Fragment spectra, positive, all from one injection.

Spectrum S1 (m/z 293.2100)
vs (over 60%)	151.112 [C10H15O+]
s (25 to 60%)	293.211 [precursor]	95.049 [C6H7O+]
m (5 to 25%)	177.128 [C12H17O+]	71.086 [C5H11+]	275.199	163.112 [C11H15O+]	149.096 [C10H13O+]	99.081 [C6H11O+]	223.134 [C13H19O3+ (C5H10 lost)]	81.070 [C6H9+]	119.085 [C9H11+]	81.034 [C5H5O+]
w (up to 5%)	67.055 [C5H7+]	95.085 [C7H11+]	93.070 [C7H9+]	165.128 [C11H17O+]	91.054
Interpretation: Ion formula C18H29O3+; adduct and structure open. Retention 3.9 min.

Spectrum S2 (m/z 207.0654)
vs (over 60%)	175.039 [C10H7O3+ (CH4O lost)]	147.044 [C9H7O2+ coumaroyl acylium]	119.049 [C8H7O+ (C3H4O3 lost)]
s (25 to 60%)	207.065 [precursor]	91.054 [C7H7+ benzyl/tropylium]
m (5 to 25%)	162.055	192.041
w (up to 5%)	157.040	164.047	179.071 [C10H11O3+ (CO lost)]	148.047	149.060	148.088	115.062	95.025
Interpretation: Neutral formula C11H12O5 ([M+H-H2O]+); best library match Sinapic acid, SMILES COc1cc(C=CC(=O)O)cc(OC)c1O. Class: Phenylpropanoids and polyketides > Cinnamic acids and derivatives. Retention 4.0 min.

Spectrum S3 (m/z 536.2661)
vs (over 60%)	148.004	86.097 [C5H12N+]
s (25 to 60%)	70.066 [C4H8N+]	72.081 [C4H10N+]
m (5 to 25%)	120.081 [C8H10N+]	411.251 [C24H36NaO4+]	518.255 [C26H41NNaO6S+ (H2O lost)]	84.081 [C5H10N+]	110.072	129.103	84.045 [C4H6NO+]
w (up to 5%)	126.022 [C2H8NO3S+]	347.350	185.166	87.100	108.887	281.114	60.050
Interpretation: Ion C26H43NNaO7S+, likely [M+Na]+ of C26H43NO7S; structure open. Retention 4.0 min.
Structure candidates for C26H43NO7S [M+Na]+, most likely first: 7-oxo-taurodeoxycholate, CC(CCC(=O)NCCS(=O)(=O)O)C1CCC2C3C(=O)CC4CC(O)CCC4(C)C3CC(O)C12C, p=10% | other, p=90%

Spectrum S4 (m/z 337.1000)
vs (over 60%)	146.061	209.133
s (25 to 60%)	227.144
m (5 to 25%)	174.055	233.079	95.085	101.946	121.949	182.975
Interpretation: No confident match or formula. Retention 4.1 min.

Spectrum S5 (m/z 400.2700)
vs (over 60%)	400.270 [precursor]	85.029 [C4H5O2+]
s (25 to 60%)	221.154 [C14H21O2+]	60.081 [C3H10N+]
m (5 to 25%)	203.143 [C14H19O+]	175.149 [C13H19+]	185.133 [C14H17+]	119.086 [C9H11+]	137.097 [C9H13O+]	93.070 [C7H9+]	95.086 [C7H11+]
w (up to 5%)	86.097 [C5H12N+]	81.070	323.188	107.086	123.081	280.823	133.102
Interpretation: Level 3: CAR 14:2;O2 | C21H37NO6 | [M+H]+. Retention 4.1 min.

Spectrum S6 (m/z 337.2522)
vs (over 60%)	209.133 [C16H17+]	337.253 [precursor]
s (25 to 60%)	319.242 [C24H31+ (H2O lost)]	227.143 [C16H19O+]
m (5 to 25%)	183.117 [C14H15+]	210.137	85.065 [C5H9O+]	293.226 [C22H29+ (C2H4O lost)]	199.148 [C15H19+]	320.246	223.148 [C17H19+]	171.117 [C13H15+]
w (up to 5%)	237.164 [C18H21+]	211.148 [C16H19+]	159.117 [C12H15+]	157.101 [C12H13+]	169.101	255.175
Interpretation: Ion formula probably C24H33O+. Retention 4.2 min.

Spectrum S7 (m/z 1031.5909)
vs (over 60%)	462.268 [C26H40NO4S+]
s (25 to 60%)	337.253	126.022 [C2H8NO3S+]
m (5 to 25%)	319.243	480.280	227.144 [C16H19O+]	86.097 [C5H12N+]	70.066 [C4H8N+]	209.133 [C16H17+]	208.064 [C7H14NO4S+]	72.081 [C4H10N+]	129.102	84.081 [C5H10N+]	120.081 [C8H10N+]	463.273	136.076 [C8H10NO+]	159.117 [C12H15+]	199.149 [C15H19+]
Interpretation: Ion formula C52H91N2O14S2+; adduct and structure open. Class: Steroids and steroid derivatives. Retention 4.2 min.
Structure candidates for C26H45NO7S [2M+H]+, most likely first: Taurocholic acid, CC(CCC(=O)NCCS(=O)(=O)O)C1CCC2C3C(O)CC4CC(O)CCC4(C)C3CC(O)C12C, p=30% | other, p=70%

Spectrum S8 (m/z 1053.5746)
vs (over 60%)	148.004	70.066 [C4H8N+]	86.097 [C5H12N+]
s (25 to 60%)	84.081 [C5H10N+]	129.102	72.081 [C4H10N+]	538.282	120.081 [C8H10N+]	413.269	395.257
m (5 to 25%)	84.045 [C4H6NO+]	110.072	520.270	136.076 [C8H10NO+]	502.262	484.251	501.218	500.213
Interpretation: Ion formula C52H90N2NaO14S2+; adduct and structure open. This ion alone may not settle the call. Retention 4.2 min.

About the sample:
Source: Mus musculus
Instrument: Q Exactive
Preparation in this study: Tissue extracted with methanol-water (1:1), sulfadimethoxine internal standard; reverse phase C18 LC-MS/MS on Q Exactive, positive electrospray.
Material: ileum
Method: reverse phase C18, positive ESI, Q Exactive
Extract: methanol-water (1:1)
Project: ABX 3D Mouse Plates 1-16
